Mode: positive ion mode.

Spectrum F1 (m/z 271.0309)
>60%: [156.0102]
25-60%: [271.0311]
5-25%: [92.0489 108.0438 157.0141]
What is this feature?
Putatively sulfamethizole (C9H10N4O2S2, [M+H]+): Cc1nnc(NS(=O)(=O)c2ccc(N)cc2)s1. (Benzene and substituted derivatives). Elutes at 2.4 min.
Annotated peaks: 271.0311 C9H11N4O2S2+ (precursor) | 156.0102 C6H6NO2S+ (piece *S(=O)(=O)c1ccc(N)cc1) | 108.0438 C6H6NO+ | 92.0489 C6H6N+ (piece *c1ccc(N)cc1)

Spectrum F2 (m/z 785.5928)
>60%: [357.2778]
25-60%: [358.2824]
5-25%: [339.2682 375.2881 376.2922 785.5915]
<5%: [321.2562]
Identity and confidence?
Ion formula C48H81O8+; adduct and structure open. Likely class: Steroids and steroid derivatives. Confidence 1.00. Elutes at 5.3 min.
Annotated peaks: 785.5915 C48H81O8+ (precursor) | 375.2881 C24H39O3+ | 357.2778 C24H37O2+ | 339.2682 C24H35O+ | 321.2562 C24H33+

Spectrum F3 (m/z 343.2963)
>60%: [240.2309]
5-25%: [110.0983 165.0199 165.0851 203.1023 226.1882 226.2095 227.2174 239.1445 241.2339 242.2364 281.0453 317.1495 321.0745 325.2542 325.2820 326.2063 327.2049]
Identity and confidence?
Ion formula C19H39N2O3+; adduct and structure open. Likely class: Carboxylic acids and derivatives. Confidence 0.92. Elutes at 4.6 min.
Annotated peaks: 240.2309 C15H30NO+

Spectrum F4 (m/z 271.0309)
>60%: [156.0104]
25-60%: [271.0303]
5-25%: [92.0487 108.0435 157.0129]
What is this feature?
[M+H]+, C9H10N4O2S2, Cc1nnc(NS(=O)(=O)c2ccc(N)cc2)s1, sulfamethizole [level 2]. (Benzene and substituted derivatives). Elutes at 2.5 min.
Annotated peaks: 271.0303 C9H11N4O2S2+ (precursor) | 156.0104 C6H6NO2S+ (piece *S(=O)(=O)c1ccc(N)cc1) | 108.0435 C6H6NO+ | 92.0487 C6H6N+ (piece *c1ccc(N)cc1)

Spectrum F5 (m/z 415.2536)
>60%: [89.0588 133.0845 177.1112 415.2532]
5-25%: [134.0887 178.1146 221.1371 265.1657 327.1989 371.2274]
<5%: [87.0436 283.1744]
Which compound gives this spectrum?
Nonaethylene glycol, C18H38O10, [M+H]+, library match (level 2). SMILES OCCOCCOCCOCCOCCOCCOCCOCCOCCO. Belongs to Organic oxygen compounds / Organooxygen compounds. Elutes at 2.6 min.
Annotated peaks: 415.2532 C18H39O10+ (precursor) | 371.2274 C16H35O9+ (loss of C2H4O) | 327.1989 C14H31O8+ (piece *OCCOCCOCCOCCOCCOCCOCCO) | 283.1744 C12H27O7+ (piece *OCCOCCOCCOCCOCCOCCO) | 265.1657 C12H25O6+ (piece *CCOCCOCCOCCOCCOCCO) | 221.1371 C10H21O5+ (piece *CCOCCOCCOCCOCCO) | 177.1112 C8H17O4+ (piece *CCOCCOCCOCCO) | 89.0588 C4H9O2+ (piece *CCOCCO) | 87.0436 C4H7O2+

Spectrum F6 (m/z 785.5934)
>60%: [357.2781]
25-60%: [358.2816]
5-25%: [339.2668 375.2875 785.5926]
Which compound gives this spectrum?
Ion formula C48H81O8+; adduct and structure open. Likely class: Steroids and steroid derivatives. Confidence 1.00. Elutes at 5.3 min.
Annotated peaks: 785.5926 C48H81O8+ (precursor) | 375.2875 C24H39O3+ | 357.2781 C24H37O2+ | 339.2668 C24H35O+

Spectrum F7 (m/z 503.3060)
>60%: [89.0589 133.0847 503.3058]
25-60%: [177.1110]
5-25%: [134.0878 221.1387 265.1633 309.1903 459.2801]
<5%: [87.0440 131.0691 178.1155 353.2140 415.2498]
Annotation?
C22H46O12, seen as [M+H]+. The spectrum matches undecaethylene glycol, OCCOCCOCCOCCOCCOCCOCCOCCOCCOCCOCCO (MSI level 2). Belongs to Organic oxygen compounds > Organooxygen compounds. Elutes at 2.8 min.
Annotated peaks: 503.3058 C22H47O12+ (precursor) | 265.1633 C12H25O6+ (piece *CCOCCOCCOCCOCCOCCO) | 221.1387 C10H21O5+ (piece *CCOCCOCCOCCOCCO) | 177.1110 C8H17O4+ (piece *CCOCCOCCOCCO) | 133.0847 C6H13O3+ (piece *CCOCCOCCO) | 131.0691 C6H11O3+ | 89.0589 C4H9O2+ (piece *CCOCCO) | 87.0440 C4H7O2+

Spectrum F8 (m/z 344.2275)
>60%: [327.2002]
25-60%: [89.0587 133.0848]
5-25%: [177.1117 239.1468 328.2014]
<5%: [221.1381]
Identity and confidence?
Best structure, with high confidence: heptaethylene glycol, OCCOCCOCCOCCOCCOCCOCCO (C14H30O8, [M+NH4]+). Likely class: Organooxygen compounds. Confidence 0.97. Elutes at 2.3 min.
Annotated peaks: 327.2002 C14H31O8+ (loss of NH3) | 177.1117 C8H17O4+ (piece *CCOCCOCCOCCO) | 133.0848 C6H13O3+ (piece *CCOCCOCCO) | 89.0587 C4H9O2+ (piece *CCOCCO)
Structure candidates for C14H30O8 [M+NH4]+, most likely first: heptaethylene glycol, OCCOCCOCCOCCOCCOCCOCCO, p=0.97 | not listed, p=0.03

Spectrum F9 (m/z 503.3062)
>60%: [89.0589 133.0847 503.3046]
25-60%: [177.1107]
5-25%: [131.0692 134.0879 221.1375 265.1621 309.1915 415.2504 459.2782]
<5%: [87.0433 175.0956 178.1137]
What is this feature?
Neutral formula C22H46O12 ([M+H]+); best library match undecaethylene glycol, SMILES OCCOCCOCCOCCOCCOCCOCCOCCOCCOCCOCCO. (Organic oxygen compounds / Organooxygen compounds). Elutes at 2.8 min.
Annotated peaks: 503.3046 C22H47O12+ (precursor) | 221.1375 C10H21O5+ (piece *CCOCCOCCOCCOCCO) | 177.1107 C8H17O4+ (piece *CCOCCOCCOCCO) | 175.0956 C8H15O4+ | 133.0847 C6H13O3+ (piece *CCOCCOCCO) | 131.0692 C6H11O3+ | 89.0589 C4H9O2+ (piece *CCOCCO) | 87.0433 C4H7O2+

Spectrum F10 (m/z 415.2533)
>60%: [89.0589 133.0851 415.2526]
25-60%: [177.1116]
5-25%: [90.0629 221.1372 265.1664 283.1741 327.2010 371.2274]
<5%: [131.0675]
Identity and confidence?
[M+H]+ of Nonaethylene glycol (C18H38O10); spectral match. OCCOCCOCCOCCOCCOCCOCCOCCOCCO. Compound class: Organic oxygen compounds > Organooxygen compounds. Elutes at 2.5 min.
Annotated peaks: 415.2526 C18H39O10+ (precursor) | 371.2274 C16H35O9+ (loss of C2H4O) | 327.2010 C14H31O8+ (piece *OCCOCCOCCOCCOCCOCCOCCO) | 283.1741 C12H27O7+ (piece *OCCOCCOCCOCCOCCOCCO) | 221.1372 C10H21O5+ (piece *CCOCCOCCOCCOCCO) | 177.1116 C8H17O4+ (piece *CCOCCOCCOCCO) | 133.0851 C6H13O3+ (piece *CCOCCOCCO) | 89.0589 C4H9O2+ (piece *CCOCCO)

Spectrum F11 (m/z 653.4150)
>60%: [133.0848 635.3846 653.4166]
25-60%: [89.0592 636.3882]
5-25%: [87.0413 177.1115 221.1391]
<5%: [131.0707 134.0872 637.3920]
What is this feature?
Formula only (level 4): C33H62N2O7S, [M+Na]+. Elutes at 3.0 min.
Annotated peaks: 653.4166 C33H62N2NaO7S+ (precursor) | 131.0707 C6H11O3+

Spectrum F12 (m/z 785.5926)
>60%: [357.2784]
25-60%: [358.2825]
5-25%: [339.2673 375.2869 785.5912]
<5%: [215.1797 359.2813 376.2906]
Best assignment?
Ion formula C48H81O8+; adduct and structure open. Likely class: Steroids and steroid derivatives. Confidence 1.00. Elutes at 5.4 min.
Annotated peaks: 785.5912 C48H81O8+ (precursor) | 375.2869 C24H39O3+ | 357.2784 C24H37O2+ | 339.2673 C24H35O+ | 215.1797 C16H23+

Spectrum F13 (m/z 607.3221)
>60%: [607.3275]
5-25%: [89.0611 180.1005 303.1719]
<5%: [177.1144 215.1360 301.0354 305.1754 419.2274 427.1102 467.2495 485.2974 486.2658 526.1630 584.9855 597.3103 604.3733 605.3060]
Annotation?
Unknown. Elutes at 3.8 min.

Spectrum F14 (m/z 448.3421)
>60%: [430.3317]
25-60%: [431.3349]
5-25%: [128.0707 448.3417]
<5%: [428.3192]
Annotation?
Ion formula C27H46NO4+; adduct and structure open. Likely class: Steroids and steroid derivatives. Confidence 1.00. Elutes at 3.7 min.
Annotated peaks: 448.3417 C27H46NO4+ (precursor) | 430.3317 C27H44NO3+ (loss of H2O) | 128.0707 C6H10NO2+

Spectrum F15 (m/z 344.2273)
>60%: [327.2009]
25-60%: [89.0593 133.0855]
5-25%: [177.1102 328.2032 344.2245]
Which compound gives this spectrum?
Best structure, with high confidence: heptaethylene glycol, OCCOCCOCCOCCOCCOCCOCCO (C14H30O8, [M+NH4]+). Likely class: Organooxygen compounds. Confidence 0.97. Elutes at 2.3 min.
Annotated peaks: 344.2245 C14H34NO8+ (precursor) | 327.2009 C14H31O8+ (loss of NH3) | 133.0855 C6H13O3+ (piece *CCOCCOCCO) | 89.0593 C4H9O2+ (piece *CCOCCO)
Structure candidates for C14H30O8 [M+NH4]+, most likely first: heptaethylene glycol, OCCOCCOCCOCCOCCOCCOCCO, p=0.97 | not listed, p=0.03

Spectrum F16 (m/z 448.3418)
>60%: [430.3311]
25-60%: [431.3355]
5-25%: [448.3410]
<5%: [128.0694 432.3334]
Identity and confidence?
Ion formula C27H46NO4+; adduct and structure open. Likely class: Steroids and steroid derivatives. Confidence 1.00. Elutes at 3.7 min.
Annotated peaks: 448.3410 C27H46NO4+ (precursor) | 430.3311 C27H44NO3+ (loss of H2O) | 128.0694 C6H10NO2+

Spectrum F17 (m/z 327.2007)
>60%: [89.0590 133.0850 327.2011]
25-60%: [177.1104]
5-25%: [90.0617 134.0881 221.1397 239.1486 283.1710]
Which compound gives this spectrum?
Best structure, with high confidence: heptaethylene glycol, OCCOCCOCCOCCOCCOCCOCCO (C14H30O8, [M+H]+). Likely class: Organooxygen compounds. Confidence 0.96. Elutes at 2.3 min.
Annotated peaks: 327.2011 C14H31O8+ (precursor) | 239.1486 C10H23O6+ (piece *OCCOCCOCCOCCOCCO) | 133.0850 C6H13O3+ (piece *CCOCCOCCO) | 89.0590 C4H9O2+ (piece *CCOCCO)
Structure candidates for C14H30O8 [M+H]+, most likely first: heptaethylene glycol, OCCOCCOCCOCCOCCOCCOCCO, p=0.96 | not listed, p=0.04

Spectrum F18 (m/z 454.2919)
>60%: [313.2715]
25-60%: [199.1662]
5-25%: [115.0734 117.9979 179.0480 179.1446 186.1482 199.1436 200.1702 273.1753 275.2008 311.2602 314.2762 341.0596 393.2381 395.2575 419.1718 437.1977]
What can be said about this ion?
Fragments are those of a lysophosphatidylethanolamine. Mass fits LPE 16:0, C21H44NO7P, as [M+H]+. Elutes at 5.7 min.
Annotated peaks: 393.2381 C19H38O6P+ (loss of C2H7NO) | 313.2715 C19H37O3+ | 275.2008 C18H27O2+ | 186.1482 C10H20NO2+

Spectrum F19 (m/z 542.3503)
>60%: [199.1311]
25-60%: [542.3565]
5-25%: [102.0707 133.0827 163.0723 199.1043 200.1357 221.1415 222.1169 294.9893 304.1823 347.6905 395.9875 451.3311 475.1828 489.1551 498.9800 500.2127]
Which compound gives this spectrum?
Unknown. Elutes at 4.0 min.

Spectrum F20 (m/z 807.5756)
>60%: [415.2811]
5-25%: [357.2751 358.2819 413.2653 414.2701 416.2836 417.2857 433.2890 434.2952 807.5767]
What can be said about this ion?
Ion formula C48H80NaO8+; adduct and structure open. Likely class: Steroids and steroid derivatives. Confidence 1.00. Elutes at 5.3 min.
Annotated peaks: 807.5767 C48H80NaO8+ (precursor) | 357.2751 C22H38NaO2+

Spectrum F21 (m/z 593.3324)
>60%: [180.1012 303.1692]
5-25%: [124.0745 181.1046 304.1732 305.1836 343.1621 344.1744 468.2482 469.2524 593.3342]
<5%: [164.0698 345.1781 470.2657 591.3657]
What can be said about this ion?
C33H45N4O6+; most likely C33H44N4O6 as [M+H]+. No structure assigned. Likely class: Tetrapyrroles and derivatives. Confidence 0.97. Elutes at 4.7 min.
Annotated peaks: 593.3342 C33H45N4O6+ (precursor) | 468.2482 C26H34N3O5+ | 344.1744 C22H22N3O+ | 343.1621 C14H23N4O6+ | 305.1836 C17H25N2O3+ | 303.1692 C17H23N2O3+ | 180.1012 C10H14NO2+ | 164.0698 C9H10NO2+ | 124.0745 C7H10NO+
Structure candidates for C33H44N4O6 [M+H]+, most likely first: Urobilinogen, CCC1=C(C)C(Cc2[nH]c(Cc3[nH]c(CC4NC(=O)C(C)=C4CC)c(C)c3CCC(=O)O)c(CCC(=O)O)c2C)NC1=O, p=0.47 | CCC1=C(C)C(Cc2[nH]c(Cc3[nH]c(CC4NC(=O)C(CC)=C4C)c(C)c3CCC(=O)O)c(CCC(=O)O)c2C)NC1=O, p=0.14 | not listed, p=0.39

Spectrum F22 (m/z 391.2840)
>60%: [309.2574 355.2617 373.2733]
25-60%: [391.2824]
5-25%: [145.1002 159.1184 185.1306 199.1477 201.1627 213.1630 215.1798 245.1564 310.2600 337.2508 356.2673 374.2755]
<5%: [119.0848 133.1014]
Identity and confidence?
[M+H]+ of C24H38O4. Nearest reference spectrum 12-Ketolithocholic acid, CC(CCC(=O)O)C1CCC2C3CCC4CC(O)CCC4(C)C3CC(=O)C12C; the fit is partial, so an isomer is as likely. Class: Lipids and lipid-like molecules / Steroids and steroid derivatives. Elutes at 5.0 min.
Annotated peaks: 391.2824 C24H39O4+ (precursor) | 373.2733 C24H37O3+ (loss of H2O) | 355.2617 C24H35O2+ (loss of 2 H2O) | 337.2508 C24H33O+ (loss of 3 H2O) | 309.2574 C23H33+ (loss of CH6O4) | 215.1798 C16H23+ | 213.1630 C16H21+ | 201.1627 C15H21+ | 199.1477 C15H19+ | 145.1002 C11H13+

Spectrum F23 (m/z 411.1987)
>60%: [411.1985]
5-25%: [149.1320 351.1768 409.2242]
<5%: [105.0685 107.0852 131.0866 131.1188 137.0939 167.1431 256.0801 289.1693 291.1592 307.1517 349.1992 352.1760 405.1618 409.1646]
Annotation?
C19H32NaO8+; most likely C19H32O8 as [M+Na]+. No structure assigned. Likely class: Carboxylic acids and derivatives. Confidence 0.92. Elutes at 5.2 min.
Annotated peaks: 411.1985 C19H32NaO8+ (precursor) | 351.1768 C17H28NaO6+ (loss of C2H4O2) | 349.1992 C18H30NaO5+ (loss of CH2O3) | 291.1592 C17H23O4+ | 167.1431 C11H19O+ | 149.1320 C11H17+ | 137.0939 C7H14NaO+ | 107.0852 C8H11+

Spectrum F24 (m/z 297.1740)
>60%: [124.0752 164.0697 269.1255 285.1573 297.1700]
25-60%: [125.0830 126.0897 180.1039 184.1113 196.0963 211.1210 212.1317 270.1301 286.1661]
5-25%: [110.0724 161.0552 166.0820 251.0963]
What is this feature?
Unknown. Elutes at 3.7 min.

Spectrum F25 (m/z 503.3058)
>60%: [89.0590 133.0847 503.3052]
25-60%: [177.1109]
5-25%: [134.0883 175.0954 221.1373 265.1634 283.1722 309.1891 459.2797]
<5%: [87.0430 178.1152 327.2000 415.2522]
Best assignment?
Level 2: undecaethylene glycol | C22H46O12 | [M+H]+ | OCCOCCOCCOCCOCCOCCOCCOCCOCCOCCOCCO. (Organooxygen compounds). Elutes at 2.7 min.
Annotated peaks: 503.3052 C22H47O12+ (precursor) | 327.2000 C14H31O8+ (piece *OCCOCCOCCOCCOCCOCCOCCO) | 265.1634 C12H25O6+ (piece *CCOCCOCCOCCOCCOCCO) | 221.1373 C10H21O5+ (piece *CCOCCOCCOCCOCCO) | 177.1109 C8H17O4+ (piece *CCOCCOCCOCCO) | 175.0954 C8H15O4+ | 133.0847 C6H13O3+ (piece *CCOCCOCCO) | 89.0590 C4H9O2+ (piece *CCOCCO) | 87.0430 C4H7O2+

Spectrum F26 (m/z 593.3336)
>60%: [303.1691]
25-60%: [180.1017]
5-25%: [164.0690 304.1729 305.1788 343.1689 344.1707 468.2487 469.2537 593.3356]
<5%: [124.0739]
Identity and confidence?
C33H45N4O6+; most likely C33H44N4O6 as [M+H]+. No structure assigned. Likely class: Tetrapyrroles and derivatives. Confidence 0.97. Elutes at 4.7 min.
Annotated peaks: 593.3356 C33H45N4O6+ (precursor) | 468.2487 C26H34N3O5+ | 344.1707 C19H24N2O4+• | 343.1689 C24H23O2+ | 303.1691 C17H23N2O3+ | 180.1017 C10H14NO2+
Structure candidates for C33H44N4O6 [M+H]+, most likely first: Urobilinogen, CCC1=C(C)C(Cc2[nH]c(Cc3[nH]c(CC4NC(=O)C(C)=C4CC)c(C)c3CCC(=O)O)c(CCC(=O)O)c2C)NC1=O, p=0.47 | CCC1=C(C)C(Cc2[nH]c(Cc3[nH]c(CC4NC(=O)C(CC)=C4C)c(C)c3CCC(=O)O)c(CCC(=O)O)c2C)NC1=O, p=0.14 | not listed, p=0.39

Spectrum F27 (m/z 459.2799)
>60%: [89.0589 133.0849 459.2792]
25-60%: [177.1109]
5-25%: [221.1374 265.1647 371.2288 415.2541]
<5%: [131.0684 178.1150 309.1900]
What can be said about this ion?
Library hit: decaethylene glycol; C20H42O11; [M+H]+; OCCOCCOCCOCCOCCOCCOCCOCCOCCOCCO. (Organic oxygen compounds / Organooxygen compounds). Elutes at 2.7 min.
Annotated peaks: 459.2792 C20H43O11+ (precursor) | 415.2541 C18H39O10+ (loss of C2H4O) | 371.2288 C16H35O9+ (piece *OCCOCCOCCOCCOCCOCCOCCOCCO) | 309.1900 C14H29O7+ (piece *CCOCCOCCOCCOCCOCCOCCO) | 265.1647 C12H25O6+ (piece *CCOCCOCCOCCOCCOCCO) | 221.1374 C10H21O5+ (piece *CCOCCOCCOCCOCCO) | 177.1109 C8H17O4+ (piece *CCOCCOCCOCCO) | 133.0849 C6H13O3+ (piece *CCOCCOCCO) | 89.0589 C4H9O2+ (piece *CCOCCO)

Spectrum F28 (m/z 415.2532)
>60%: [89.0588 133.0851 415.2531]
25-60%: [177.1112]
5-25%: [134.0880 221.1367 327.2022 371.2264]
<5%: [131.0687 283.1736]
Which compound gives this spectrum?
Nonaethylene glycol, C18H38O10, [M+H]+, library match (level 2). SMILES OCCOCCOCCOCCOCCOCCOCCOCCOCCO. (Organooxygen compounds). Elutes at 2.6 min.
Annotated peaks: 415.2531 C18H39O10+ (precursor) | 371.2264 C16H35O9+ (loss of C2H4O) | 327.2022 C14H31O8+ (piece *OCCOCCOCCOCCOCCOCCOCCO) | 283.1736 C12H27O7+ (piece *OCCOCCOCCOCCOCCOCCO) | 221.1367 C10H21O5+ (piece *CCOCCOCCOCCOCCO) | 177.1112 C8H17O4+ (piece *CCOCCOCCOCCO) | 133.0851 C6H13O3+ (piece *CCOCCOCCO) | 89.0588 C4H9O2+ (piece *CCOCCO)

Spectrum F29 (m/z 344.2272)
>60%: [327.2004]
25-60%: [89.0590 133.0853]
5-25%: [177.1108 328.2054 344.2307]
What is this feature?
Best structure, with high confidence: heptaethylene glycol, OCCOCCOCCOCCOCCOCCOCCO (C14H30O8, [M+NH4]+). Likely class: Organooxygen compounds. Confidence 0.97. Elutes at 2.3 min.
Annotated peaks: 344.2307 C14H34NO8+ (precursor) | 327.2004 C14H31O8+ (loss of NH3) | 177.1108 C8H17O4+ (piece *CCOCCOCCOCCO) | 133.0853 C6H13O3+ (piece *CCOCCOCCO) | 89.0590 C4H9O2+ (piece *CCOCCO)
Structure candidates for C14H30O8 [M+NH4]+, most likely first: heptaethylene glycol, OCCOCCOCCOCCOCCOCCOCCO, p=0.97 | not listed, p=0.03

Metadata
Sample origin: Homo sapiens
Mass spectrometer: maXis
Study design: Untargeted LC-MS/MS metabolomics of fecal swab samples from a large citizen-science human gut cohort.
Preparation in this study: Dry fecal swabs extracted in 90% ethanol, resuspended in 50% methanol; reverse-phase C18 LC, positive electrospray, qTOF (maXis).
Material: feces
Clinical group: unhealthy (not otherwise specified)
Extract: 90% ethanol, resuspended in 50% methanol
Title: AmericanGut3K dataset
